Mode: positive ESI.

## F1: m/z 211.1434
High, > 25 %: 151.0863 [C8H11N2O+ loss of C3H8O], 165.1020 [C9H13N2O+ loss of C2H6O], 182.1050 [C9H14N2O2+•], 211.1438 [C11H19N2O2+ (precursor)]
Mid, 5–25 %: 41.0383 [C3H5+], 57.0695 [C4H9+], 70.0649 [C4H8N+], 82.0642 [C5H8N+], 95.0590, 109.0763 [C6H9N2+], 123.0531, 125.0709 [C6H9N2O+ loss of C5H10O], 127.0854 [C6H11N2O+ loss of C5H8O], 137.0714 [C7H9N2O+ loss of C4H10O], 138.1269 [C9H16N+ loss of C2H3NO2], 149.0701 [C8H9N2O+ loss of C3H10O], 155.0813 [C7H11N2O2+ loss of C4H8], 158.9941, 164.0941, 181.1320, 193.1328 [C11H17N2O+ loss of H2O]
Low, ≤ 5 %: 72.0802 [C4H10N+], 77.0001, 86.0601, 97.0776, 110.0786, 110.0952, 121.0872, 122.9665, 123.0914, 136.1107, 141.9956, 148.1096, 154.1074, 166.9887, 183.1093
Assignment: Ion C11H19N2O2+, likely [M+H]+ of C11H18N2O2; structure open. Estimated probability 0.95. tR 4.9 min.

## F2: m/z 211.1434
High, > 25 %: 151.0863 [C8H11N2O+ loss of C3H8O]
Mid, 5–25 %: 42.0335 [C2H4N+], 56.0488 [C3H6N+], 68.0491 [C4H6N+], 69.0563, 80.0496 [C5H6N+], 82.0646 [C5H8N+], 83.0609 [C4H7N2+], 84.0814 [C5H10N+], 95.0597 [C5H7N2+], 118.0650 [C8H8N+ loss of C3H11NO2], 123.0919 [C7H11N2+ loss of C4H8O2], 135.0904 [C8H11N2+ loss of C3H8O2], 136.0632 [C7H8N2O+•], 149.0703 [C8H9N2O+ loss of C3H10O], 165.1024 [C9H13N2O+ loss of C2H6O]
Low, ≤ 5 %: 53.0369, 55.0530, 56.9630, 69.0451, 69.0690, 78.0337, 81.0454, 81.0693 [C6H9+], 81.1163, 91.0542, 94.0655 [C6H8N+], 106.0638, 109.0747, 120.9517, 136.1301, 138.0913, 150.0761, 151.1337, 151.8130
Assignment: Ion C11H19N2O2+, likely [M+H]+ of C11H18N2O2; structure open. Estimated probability 0.96. tR 4.9 min.
Candidates for C11H18N2O2 [M+H]+, with the chance of each: 1-hydroxy-3-(2-methylpropyl)-6-propan-2-ylpyrazin-2-one, CC(C)Cc1ncc(C(C)C)n(O)c1=O 0.11; CC(C)Cc1ncc(C(C)CO)[nH]c1=O (in silico) 0.06; not listed 0.83

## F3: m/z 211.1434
High, > 25 %: 41.0379 [C3H5+], 80.0490 [C5H6N+], 84.9607, 88.0754 [C4H10NO+], 107.0586, 109.0764 [C6H9N2+], 110.0578, 123.0917 [C7H11N2+ loss of C4H8O2], 127.0871 [C6H11N2O+ loss of C5H8O], 143.0804 [C6H11N2O2+ loss of C5H8], 151.0856 [C8H11N2O+ loss of C3H8O], 164.0923, 182.1035, 193.1315, 211.1425 [C11H19N2O2+ (precursor)]
Mid, 5–25 %: 55.0538 [C4H7+], 84.0810 [C5H10N+], 85.0845, 95.1148, 110.0785, 120.9540, 121.0488, 123.0541 [C6H7N2O+ loss of C5H12O], 129.1645, 134.9606, 138.9646, 139.9653, 149.0705 [C8H9N2O+ loss of C3H10O], 150.0760, 150.8266, 152.0929, 165.1013 [C9H13N2O+ loss of C2H6O], 182.1268, 195.1282
Low, ≤ 5 %: 127.1303, 193.1830
Assignment: The ion is C11H19N2O2+. Estimated probability 0.92. tR 5.0 min.

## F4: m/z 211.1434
High, > 25 %: 151.0861 [C8H11N2O+ loss of C3H8O], 193.1329 [C11H17N2O+ loss of H2O]
Mid, 5–25 %: 109.0743, 123.0921 [C7H11N2+ loss of C4H8O2], 150.0775 [C8H10N2O+•], 168.0896, 211.1447 [C11H19N2O2+ (precursor)]
Low, ≤ 5 %: 57.0696, 67.0405, 85.0371, 110.0600, 122.0809, 140.9544, 151.1421, 153.8183, 163.0840, 169.9548, 175.1234 [C11H15N2+ loss of 2 H2O], 193.1872
Assignment: Ion C11H19N2O2+, likely [M+H]+ of C11H18N2O2; structure open. Estimated probability 0.98. tR 5.1 min.
Candidates for C11H18N2O2 [M+H]+, with the chance of each: CC(C)Cc1ncc(C(C)(C)O)[nH]c1=O 0.40; 1-hydroxy-6-(2-methylpropyl)-3-propan-2-ylpyrazin-2-one, CC(C)Cc1cnc(C(C)C)c(=O)n1O 0.04; not listed 0.56

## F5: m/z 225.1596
High, > 25 %: 137.0704 [C7H9N2O+ loss of C5H12O]
Mid, 5–25 %: 41.0387 [C3H5+], 43.0169 [C2H3O+], 43.0537 [C3H7+], 53.0391 [C4H5+], 67.0546 [C5H7+], 68.0490 [C4H6N+], 70.0650 [C4H8N+], 78.0336 [C5H4N+], 79.0543 [C6H7+], 80.0490 [C5H6N+], 81.0553, 95.0584, 96.0684, 96.0794, 103.0532 [C8H7+], 109.0760 [C6H9N2+], 137.1066 [C8H13N2+ loss of C4H8O2], 149.0710, 151.0863 [C8H11N2O+ loss of C4H10O], 160.1024, 177.1000
Low, ≤ 5 %: 53.9393, 65.0373, 66.0326, 94.0668, 101.9506, 104.0493, 106.0277, 119.0592 [C7H7N2+], 122.0614, 136.0652, 138.0669, 139.0877, 152.0958, 163.0889
Assignment: Ion C12H21N2O2+, likely [M+H]+ of C12H20N2O2; structure open. Estimated probability 0.93. tR 5.1 min.

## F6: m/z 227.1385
High, > 25 %: 73.0651 [C4H9O+], 85.0393 [C3H5N2O+], 123.0542 [C6H7N2O+], 137.0703 [C7H9N2O+ loss of C4H10O2], 139.0869 [C7H11N2O+ loss of C4H8O2], 151.0862 [C8H11N2O+ loss of C3H8O2], 155.0819 [C7H11N2O2+ loss of C4H8O], 165.1011 [C9H13N2O+ loss of C2H6O2], 169.0972 [C8H13N2O2+ loss of C3H6O], 227.1419
Mid, 5–25 %: 55.0532 [C4H7+], 56.0495 [C3H6N+], 67.0540 [C5H7+], 80.0479, 81.0450 [C4H5N2+], 82.0651 [C5H8N+], 92.0500 [C6H6N+], 94.0640 [C6H8N+], 104.0259 [C7H4O+•], 107.0074, 109.0388 [C5H5N2O+], 109.0751 [C6H9N2+], 119.0639, 125.0704 [C6H9N2O+], 135.0940, 138.0792 [C7H10N2O+•], 147.0901, 148.0971 [C6H14NO3+ loss of C5H5N], 152.0938 [C8H12N2O+•], 156.9651, 162.0756, 165.0666, 166.1083, 177.1019 [C10H13N2O+ loss of CH6O2], 181.0965 [C9H13N2O2+ loss of C2H6O], 209.1280 [C11H17N2O2+ loss of H2O]
Assignment: Ion C11H19N2O3+, likely [M+H]+ of C11H18N2O3; structure open. Estimated probability 0.92. tR 5.1 min.

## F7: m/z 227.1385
High, > 25 %: 155.0812 [C7H11N2O2+ loss of C4H8O], 227.1388 [C11H19N2O3+ (precursor)]
Mid, 5–25 %: 192.1250 [C11H16N2O+•], 209.1281 [C11H17N2O2+ loss of H2O]
Low, ≤ 5 %: 94.0660, 123.0552 [C6H7N2O+], 123.0901, 137.0704, 138.0773, 140.0721, 151.0853, 152.0934 [C8H12N2O+•], 155.1298, 156.0869, 169.0959 [C8H13N2O2+ loss of C3H6O], 183.0553, 207.0955, 209.8076, 210.9805
Assignment: The ion is C11H19N2O3+. Estimated probability 0.93. tR 5.2 min.

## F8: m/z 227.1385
High, > 25 %: 55.0537 [C4H7+], 81.0444 [C4H5N2+], 82.0646 [C5H8N+], 85.0374, 95.0595 [C5H7N2+], 109.0751 [C6H9N2+], 123.0549 [C6H7N2O+]
Mid, 5–25 %: 53.0371, 58.0288 [C2H4NO+], 59.0476, 67.0402, 68.0117, 68.0487 [C4H6N+], 69.0440 [C3H5N2+], 73.0652 [C4H9O+], 79.0535 [C6H7+], 80.0471, 94.0650 [C6H8N+], 100.9960, 107.0601 [C6H7N2+], 110.0467, 111.0010, 113.0348 [C4H5N2O2+], 121.0753 [C7H9N2+], 137.0697 [C7H9N2O+ loss of C4H10O2], 143.0591 [C9H7N2+ loss of C2H12O3], 148.0970 [C6H14NO3+ loss of C5H5N], 151.0876, 177.1019 [C10H13N2O+ loss of CH6O2]
Low, ≤ 5 %: 65.0389, 83.0665, 93.0548, 123.1129, 149.1918, 163.2073, 177.1314
Assignment: Ion C11H19N2O3+, likely [M+H]+ of C11H18N2O3; structure open. Estimated probability 0.95. tR 5.2 min.

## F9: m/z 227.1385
High, > 25 %: 155.0812 [C7H11N2O2+ loss of C4H8O], 227.1388 [C11H19N2O3+ (precursor)]
Mid, 5–25 %: 85.0381, 137.0703 [C7H9N2O+ loss of C4H10O2], 169.0967 [C8H13N2O2+ loss of C3H6O], 209.1282 [C11H17N2O2+ loss of H2O]
Low, ≤ 5 %: 59.0492 [C3H7O+], 70.0644, 73.0641 [C4H9O+], 82.0645 [C5H8N+], 110.0475, 111.1286, 123.0538, 123.0908, 151.0857 [C8H11N2O+ loss of C3H8O2], 151.1020, 151.1484, 152.0942 [C8H12N2O+•], 155.1210, 166.1120, 179.1541, 180.9788, 181.1342, 185.1137, 192.2235, 207.0975
Assignment: Ion C11H19N2O3+, likely [M+H]+ of C11H18N2O3; structure open. Estimated probability 0.83. tR 5.2 min.

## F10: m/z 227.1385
High, > 25 %: 69.0442 [C3H5N2+], 82.0651 [C5H8N+], 94.0643 [C6H8N+], 109.0762 [C6H9N2+], 137.0700 [C7H9N2O+ loss of C4H10O2], 138.0782 [C7H10N2O+•], 152.0946 [C8H12N2O+•], 155.0823, 177.1030, 192.1258 [C11H16N2O+•], 209.1288 [C11H17N2O2+ loss of H2O]
Mid, 5–25 %: 41.0366, 43.0168 [C2H3O+], 43.0533 [C3H7+], 53.0371, 70.0640 [C4H8N+], 73.0665, 83.0477, 93.0569 [C6H7N+•], 95.0588, 95.0717, 96.0804 [C6H10N+], 100.9965, 109.0399 [C5H5N2O+], 123.0547 [C6H7N2O+], 125.0700 [C6H9N2O+], 149.1072 [C9H13N2+ loss of C2H6O3], 151.0849, 166.1091, 169.0965 [C8H13N2O2+ loss of C3H6O], 180.9786, 181.0996, 181.1345, 191.1184 [C11H15N2O+ loss of 2 H2O], 212.1129, 227.1406 [C11H19N2O3+ (precursor)]
Assignment: Ion C11H19N2O3+, likely [M+H]+ of C11H18N2O3; structure open. Likely class: Diazines. Estimated probability 0.92. tR 5.2 min.
Candidates for C11H18N2O3 [M+H]+, with the chance of each: Mutaaspergillic acid, CC(C)Cc1ncc(C(C)(C)O)n(O)c1=O 0.18; CC(C)Cc1c(=O)n(O)c(C(C)C)c[n+]1[O-] 0.08; CC(C)c1ncc(C(O)C(C)C)n(O)c1=O (in silico) 0.03; not listed 0.71

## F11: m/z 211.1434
High, > 25 %: 178.1097 [C10H14N2O+•], 193.1337 [C11H17N2O+ loss of H2O], 211.1441 [C11H19N2O2+ (precursor)]
Mid, 5–25 %: 53.0390 [C4H5+], 57.0696 [C4H9+], 69.0453 [C3H5N2+], 82.0647 [C5H8N+], 94.9663, 95.0732, 96.0809 [C6H10N+], 108.0685, 109.0756 [C6H9N2+], 112.0763 [C6H10NO+ loss of C5H9NO], 123.0094, 123.0911 [C7H11N2+ loss of C4H8O2], 135.0911 [C8H11N2+ loss of C3H8O2], 148.1113 [C10H14N+ loss of CH5NO2], 149.0025, 164.0932 [C9H12N2O+•], 165.1375 [C10H17N2+ loss of CH2O2], 167.0828
Low, ≤ 5 %: 67.0541 [C5H7+], 68.0488, 70.0649 [C4H8N+], 86.9534, 94.0676, 95.0602, 105.0670, 122.0958, 123.9286, 124.0239, 138.1265 [C9H16N+ loss of C2H3NO2], 150.0761, 163.0857 [C9H11N2O+ loss of C2H8O], 175.1217, 192.0617
Assignment: Ion C11H19N2O2+, likely [M+H]+ of C11H18N2O2; structure open. Likely class: Diazines. Estimated probability 0.94. tR 5.3 min.

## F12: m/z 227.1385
High, > 25 %: 227.1394 [C11H19N2O3+ (precursor)]
Mid, 5–25 %: 152.0921, 154.1583, 155.0813 [C7H11N2O2+ loss of C4H8O], 169.0965 [C8H13N2O2+ loss of C3H6O], 209.1280 [C11H17N2O2+ loss of H2O]
Low, ≤ 5 %: 86.0956 [C5H12N+], 98.0995, 126.0921, 137.0710 [C7H9N2O+ loss of C4H10O2], 138.0771, 159.0213, 166.1101 [C9H14N2O+•], 186.7730, 186.9963, 187.0132, 193.8126, 199.1800, 207.1188, 209.2077
Assignment: The ion is C11H19N2O3+. Estimated probability 0.93. tR 5.3 min.

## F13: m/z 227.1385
High, > 25 %: 81.0443 [C4H5N2+], 82.0647 [C5H8N+], 84.9587, 92.0498 [C6H6N+], 95.0603 [C5H7N2+], 110.0467 [C5H6N2O+•], 123.0545 [C6H7N2O+]
Mid, 5–25 %: 44.0491 [C2H6N+], 54.0330 [C3H4N+], 58.0291 [C2H4NO+], 64.9690, 70.0648 [C4H8N+], 79.0546 [C6H7+], 80.0501 [C5H6N+], 82.0526, 94.0647 [C6H8N+], 95.0250, 105.0438 [C6H5N2+], 107.0600 [C6H7N2+], 109.0657, 115.0526, 121.0395 [C6H5N2O+], 126.1275 [C8H16N+], 137.0683, 149.0700 [C8H9N2O+ loss of C3H10O2]
Low, ≤ 5 %: 41.0391 [C3H5+], 55.0512, 69.0701 [C5H9+], 82.1085, 92.0699, 95.0996, 95.1215, 121.0724, 123.1143, 136.0641, 138.9777
Assignment: Ion C11H19N2O3+, likely [M+H]+ of C11H18N2O3; structure open. Estimated probability 0.94. tR 5.3 min.
Candidates for C11H18N2O3 [M+H]+, with the chance of each: CC(C)Cc1c(=O)n(O)c(C(C)C)c[n+]1[O-] 0.07; Mutaaspergillic acid, CC(C)Cc1ncc(C(C)(C)O)n(O)c1=O 0.05; not listed 0.88

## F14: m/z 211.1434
High, > 25 %: 123.0924, 178.1092 [C10H14N2O+•], 193.1329 [C11H17N2O+ loss of H2O]
Mid, 5–25 %: 57.0707 [C4H9+], 83.0486 [C5H7O+], 84.0276, 97.0646 [C6H9O+], 109.0752 [C6H9N2+], 111.0896, 112.9206, 137.0702 [C7H9N2O+ loss of C4H10O], 163.0859 [C9H11N2O+ loss of C2H8O], 164.0932 [C9H12N2O+•], 179.1131, 211.1444 [C11H19N2O2+ (precursor)]
Low, ≤ 5 %: 53.9390, 72.9369, 83.0732, 85.0308, 96.0777, 129.0663, 163.1106, 165.1350, 179.1401, 193.2067, 194.1738
Assignment: Ion C11H19N2O2+, likely [M+H]+ of C11H18N2O2; structure open. Likely class: Diazines. Estimated probability 0.95. tR 5.3 min.

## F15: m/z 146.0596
High, > 25 %: 65.0385 [C5H5+ loss of C4H3NO], 89.0383 [C7H5+ loss of C2H3NO], 90.0459 [C7H6+•], 91.0542 [C7H7+ loss of C2HNO]
Mid, 5–25 %: 62.9817, 63.0230 [C5H3+ loss of C4H5NO], 117.0564 [C8H7N+•]
Low, ≤ 5 %: 64.0296, 64.9769, 89.0838, 91.0905, 91.1019
Assignment: The ion is C9H8NO+. Estimated probability 1.00. tR 5.4 min.

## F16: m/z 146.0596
High, > 25 %: 91.0540 [C7H7+ loss of C2HNO], 117.0566 [C8H7N+•], 118.0649 [C8H8N+ loss of CO]
Mid, 5–25 %: 56.0489, 56.9640, 62.9815, 77.0384 [C6H5+ loss of C3H3NO], 105.0101
Low, ≤ 5 %: 64.9769, 90.0455, 91.0990, 110.0383, 118.8691
Assignment: The ion is C9H8NO+. Estimated probability 1.00. tR 5.4 min.

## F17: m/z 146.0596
High, > 25 %: 65.0380 [C5H5+ loss of C4H3NO], 91.0542 [C7H7+ loss of C2HNO], 117.0568 [C8H7N+•]
Mid, 5–25 %: 40.9692, 56.9631, 62.9816, 64.9777, 77.0391 [C6H5+ loss of C3H3NO], 89.0380 [C7H5+ loss of C2H3NO], 90.0456 [C7H6+•]
Low, ≤ 5 %: 52.0301, 63.0213, 65.0689, 91.1029, 130.1487
Assignment: The ion is C9H8NO+. Estimated probability 0.99. tR 5.4 min.

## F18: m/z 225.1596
High, > 25 %: 207.1492 [C12H19N2O+ loss of H2O]
Mid, 5–25 %: 193.1337 [C11H17N2O+ loss of CH4O], 225.1594 [C12H21N2O2+ (precursor)]
Low, ≤ 5 %: 54.0342, 56.0487, 57.0696, 78.0336, 92.0356, 101.9489, 151.0837, 165.1015 [C9H13N2O+ loss of C3H8O], 167.1161, 181.1331
Assignment: Ion C12H21N2O2+, likely [M+H]+ of C12H20N2O2; structure open. Estimated probability 0.73. tR 5.4 min.

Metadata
Sample origin: Aspergillus section Flavi
MS platform: Agilent Quadrupole Time-of-Flight LC/MS
Medium: Czapek yeast agar (CYA)
Material: agar culture plugs
Extract: isopropanol:ethyl acetate (1:3) with 1% formic acid
Time: 7 days
Dataset: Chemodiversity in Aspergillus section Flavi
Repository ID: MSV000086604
